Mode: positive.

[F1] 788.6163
146.9818:3; 164.0091:2; 184.0744:100 = C5H15NO4P+; 185.0774:6;
605.5499:9; 606.5541:5; 649.5215:2; 786.5416:18;
787.0452:15; 788.6142:6 = C44H87NO8P+ precursor
Interpretation: Ion C44H87NO8P+, likely [M+H]+ of C44H86NO8P; structure open. Class: Glycerophospholipids. (p = 0.97). Elutes at 9.6 min.

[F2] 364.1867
70.0667:25 = C4H8N+; 84.0796:6; 102.0542:6 = C4H8NO2+; 110.0714:31 = C5H8N3+;
120.0806:70 = C8H10N+; 129.1045:21; 130.0627:9; 132.0818:7 = C9H10N+;
149.0229:6 = C8H5O3+; 159.0918:7 = C10H11N2+; 199.1061:7; 217.1202:100 = C9H17N2O4+;
218.1200:11 = C13H16NO2+; 245.1292:7 = C14H17N2O2+; 300.8853:6; 306.9000:6;
320.8981:11; 338.9160:17
Interpretation: Ion C18H26N3O5+, likely [M+H]+ of C18H25N3O5; structure open. (p = 0.93). Elutes at 2.6 min.
Possible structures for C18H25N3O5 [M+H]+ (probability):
  Phe-Pro-Thr, CC(O)C(NC(=O)C1CCCN1C(=O)C(N)Cc1ccccc1)C(=O)O, p=49%
  Phe-Thr-Pro, CC(O)C(NC(=O)C(N)Cc1ccccc1)C(=O)N1CCCC1C(=O)O, p=3%
  not listed, p=48%

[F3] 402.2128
81.0676:3; 99.0447:5 = C5H7O2+; 102.0933:6; 123.1174:17 = C9H15+;
145.0505:32 = C6H9O4+; 202.1085:100 = C9H16NO4+; 203.1131:7; 215.0224:2;
220.0485:3; 228.1230:7 = C11H18NO4+; 238.0633:3; 262.0577:3;
329.8940:5; 332.8734:2; 334.8888:2; 348.8588:2;
368.8896:3; 402.2141:13 = C19H32NO8+ precursor
Interpretation: Ion C19H32NO8+, likely [M+H]+ of C19H31NO8; structure open. Class: Carboxylic acids and derivatives. (p = 0.96). Elutes at 2.3 min.
Possible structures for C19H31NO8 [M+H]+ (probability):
  CC1(C)CC(OC(=O)CCC(=O)O)CC(C)(C)N1CCOC(=O)CCC(=O)O (in silico), p=22%
  not listed, p=78%

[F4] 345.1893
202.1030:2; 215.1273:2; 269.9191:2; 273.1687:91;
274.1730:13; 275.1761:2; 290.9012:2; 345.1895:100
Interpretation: Ion C15H30NaO7+, likely [M+Na]+ of C15H30O7; structure open. (p = 0.98). Elutes at 3.8 min.
Possible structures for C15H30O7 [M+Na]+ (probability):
  CC(O)COC(C)COC(C)COC(C)COCCC(=O)O, p=22%
  CC(O)COC(C)COC(C)COC(C)COC(C)C(=O)O (in silico), p=12%
  CCCCOCCOCCOCCOCCOCCC(=O)O, p=7%
  not listed, p=59%

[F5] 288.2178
77.0052:14; 84.9614:8; 85.0294:100 = C4H5O2+; 144.1036:13 = C7H14NO2+;
193.9416:9; 216.9504:6; 228.9271:6; 229.1475:12;
234.9517:17; 235.9567:7; 244.9379:17; 262.9481:6;
288.2173:25 = C15H30NO4+ precursor
Interpretation: Composition C15H30NO4+; not identified further. Class: Fatty Acyls. (p = 0.99). Elutes at 4.2 min.

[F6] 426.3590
85.0292:84 = C4H5O2+; 86.0303:3; 129.0786:3; 135.1167:5 = C10H15+;
144.1007:14; 149.1335:3 = C11H17+; 180.9577:3; 250.9381:4;
264.2693:5 = C18H34N+; 269.1781:3; 283.1948:4; 309.2809:6 = C20H37O2+;
329.8815:3; 332.8925:3; 357.2291:5; 367.2826:12;
417.3169:3; 426.3601:100 = C25H48NO4+ precursor
Interpretation: Composition C25H48NO4+; not identified further. Class: Fatty Acyls. (p = 1.00). Elutes at 7.1 min.

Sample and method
Sample origin: Mus musculus
Acquired on: impact
Preparation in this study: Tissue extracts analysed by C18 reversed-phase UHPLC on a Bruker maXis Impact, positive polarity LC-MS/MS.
Sample metadata: material: cervix; method: C18 RP-UHPLC positive maXis Impact; treatment: Trichomonas colonization
Keywords: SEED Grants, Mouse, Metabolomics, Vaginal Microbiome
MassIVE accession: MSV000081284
